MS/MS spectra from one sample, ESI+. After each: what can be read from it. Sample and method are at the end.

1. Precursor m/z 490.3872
133.1034 10
147.1156 8
149.1329 9
191.1772 16 C14H23+
205.1974 7
209.1153 11 C12H17O3+
429.3369 9
437.3413 32
455.3492 100 C30H47O3+ loss of H2O + NH3
455.4037 7
456.3539 12
473.3599 46 C30H49O4+ loss of NH3
474.3600 9
490.3848 13 precursor
Call: Ion C30H52NO4+, likely [M+NH4]+ of C30H48O4; structure open. Estimated probability 0.97. RT 11.0 min.

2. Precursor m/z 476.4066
177.1629 8 C13H21+
191.1789 20 C14H23+
201.1615 7 C15H21+
203.1790 13
217.1967 6
233.1895 17 C16H25O+
251.2016 12
423.3602 22 C30H47O+ loss of 2 H2O + NH3
440.3573 8
441.3704 100 C30H49O2+ loss of H2O + NH3
442.3732 16
459.3819 41 C30H51O3+ loss of NH3
460.3843 7
476.4069 19 precursor
Call: Ion C30H54NO3+, likely [M+NH4]+ of C30H50O3; structure open. Estimated probability 0.99. RT 10.5 min.

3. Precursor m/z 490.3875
109.1036 12
123.1168 13 C9H15+
133.1033 8
135.1153 14
191.1785 11 C14H23+
209.1129 9
217.1912 10
273.2211 9
429.3336 13 C28H45O3+ loss of C2H7NO
437.3446 19 C26H47NO4+•
455.3508 100 C30H47O3+ loss of H2O + NH3
456.3596 16
473.3596 49 C30H49O4+ loss of NH3
490.3936 16
Call: Ion C30H52NO4+, likely [M+NH4]+ of C30H48O4; structure open. Estimated probability 0.97. RT 11.0 min.

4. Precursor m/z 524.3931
93.0702 97
95.0863 66
105.0693 43 C8H9+
107.0850 85 C8H11+
109.1006 100 C8H13+
121.1004 63
133.1006 72
135.1171 93
145.1008 55 C11H13+
147.1161 70
149.1313 42
159.1156 69 C12H15+
161.1303 55
175.1485 39
Call: The ion is C30H54NO6+. Estimated probability 0.97. RT 9.8 min.

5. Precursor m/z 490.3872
137.0960 21 C9H13O+
149.1313 12
181.1217 100 C11H17O2+
219.2104 18
275.2345 27 C19H31O+
399.2357 18
427.3571 37
437.3404 13 C30H45O2+ loss of 2 H2O + NH3
445.3664 32 C29H49O3+ loss of CH3NO
455.3490 62 C30H47O3+ loss of H2O + NH3
456.3512 12
473.3600 57 C30H49O4+ loss of NH3
474.3680 10
490.3830 49 precursor
Call: The ion is C30H52NO4+. Estimated probability 0.92. RT 10.6 min.

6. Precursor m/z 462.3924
133.1020 17
155.1421 100 C10H19O+
159.1155 21 C12H15+
213.1642 12
255.2090 20
271.2069 13
273.2221 21
383.3323 22
401.3381 22 C27H45O2+ loss of C2H7NO
409.3460 84
410.3474 15
427.3557 100 C29H47O2+ loss of H2O + NH3
428.3581 22
445.3644 29 C29H49O3+ loss of NH3
Call: Ion C29H52NO3+, likely [M+NH4]+ of C29H48O3; structure open. Likely class: Steroids and steroid derivatives. Estimated probability 0.92. RT 9.9 min.

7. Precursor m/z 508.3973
81.0699 62 C6H9+
95.0843 56 C7H11+
107.0865 59
109.1002 70 C8H13+
121.1006 100
131.0833 59
135.1161 97
145.0995 63 C11H13+
147.1163 52
149.1321 55
159.1160 74 C12H15+
161.1318 59
175.1467 65 C13H19+
177.1636 57
Call: The ion is C30H54NO5+. Estimated probability 0.99. RT 10.3 min.

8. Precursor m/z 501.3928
121.1007 10
149.1363 13
175.1499 10
189.1624 15 C14H21+
191.1789 100 C14H23+
203.1784 12 C15H23+
217.1929 11 C16H25+
233.1862 14
383.3315 10
423.3593 21 C30H47O+ loss of C2H6O3
441.3713 77 C30H49O2+ loss of C2H4O2
442.3734 14
483.3471 11
501.3950 33 precursor
Call: The ion is C32H53O4+. Estimated probability 1.00. RT 10.9 min.

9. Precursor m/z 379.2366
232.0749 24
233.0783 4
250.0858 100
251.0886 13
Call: Not annotated. RT 10.7 min.

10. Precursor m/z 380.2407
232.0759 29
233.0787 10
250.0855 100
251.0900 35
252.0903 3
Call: Not annotated. RT 10.7 min.

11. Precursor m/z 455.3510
105.0700 5 C8H9+
121.0988 6
147.1161 7
151.1100 5 C10H15O+
163.1109 12 C11H15O+
165.0870 6
181.1190 8
189.1651 6
191.1410 6 C13H19O+
201.1581 5
219.1735 9 C15H23O+
437.3400 40 C30H45O2+ loss of H2O
438.3377 9
455.3490 100 precursor
Call: The ion is C30H47O3+. Estimated probability 0.99. RT 10.1 min.
Ranked candidates for C30H46O3 [M+H]+: Abruslactone A, CC12CC(OC1=O)C1(C)CCC3(C)C(=CCC4C5(C)CCC(O)C(C)(C)C5CCC43C)C1C2 0.10 | Ganoderic Acid Y, CC(=CCCC(C)C1CCC2(C)C3=CCC4C(C)(CCC(O)C4(C)C)C3=CCC12C)C(=O)O 0.05 | other 0.85

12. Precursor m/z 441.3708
95.0833 13
109.1005 9 C8H13+
133.1039 8
147.1181 7
149.1297 7
159.1158 7 C12H15+
161.1351 9
191.1787 41 C14H23+
203.1790 13
215.1775 7 C16H23+
217.1938 11 C16H25+
423.3584 17 C30H47O+ loss of H2O
424.3546 8
441.3707 100 precursor
Call: The ion is C30H49O2+. Estimated probability 1.00. Co-elutes with scan 8, which gives this ion as a fragment: possibly formed in the source. RT 10.9 min.

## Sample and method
Organism or sample type: Euphorbia lagascae
Instrument: maXis
Preparation in this study: Frozen whole plants ground, extracted with ethyl acetate then acetonitrile under sonication, redissolved at 10 mg/ml in methanol/acetonitrile 3:7 with ammonium formate; qTOF maXis II, ESI positive, reverse phase C18.
Method: LC-MS/MS reverse phase C18, ESI positive, qTOF maXis II
Material: whole plant, pooled specimens
Extract: ethyl acetate then acetonitrile
Setting: botanical garden greenhouse
Dataset: Metabolomic profiles of 43 Euphorbia species
